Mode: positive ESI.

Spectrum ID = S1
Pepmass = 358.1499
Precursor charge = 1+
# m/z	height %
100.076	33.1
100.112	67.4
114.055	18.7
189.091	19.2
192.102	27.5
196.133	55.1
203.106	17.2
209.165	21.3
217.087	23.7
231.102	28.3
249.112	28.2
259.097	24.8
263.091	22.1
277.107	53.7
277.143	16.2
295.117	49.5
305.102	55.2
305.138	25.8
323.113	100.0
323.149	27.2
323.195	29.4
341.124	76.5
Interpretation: The ion is C16H24NO8+. RT 3.6 min.
Assigned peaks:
- 341.124 = C16H21O8+
- 323.113 = C16H19O7+
- 305.102 = C16H17O6+
- 295.117 = C15H19O6+
- 277.107 = C15H17O5+
- 263.091 = C14H15O5+
- 259.097 = C15H15O4+
- 249.112 = C14H17O4+
- 231.102 = C14H15O3+
- 217.087 = C13H13O3+
- 203.106 = C13H15O2+
- 196.133 = C11H18NO2+
- 192.102 = C11H14NO2+
- 189.091 = C12H13O2+

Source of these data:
Source given for the study: environmental samples
MS platform: Q Exactive
Run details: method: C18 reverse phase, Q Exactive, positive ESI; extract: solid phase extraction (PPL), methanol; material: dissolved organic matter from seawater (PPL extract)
Dataset: Lab ETNP 2017 and 2018
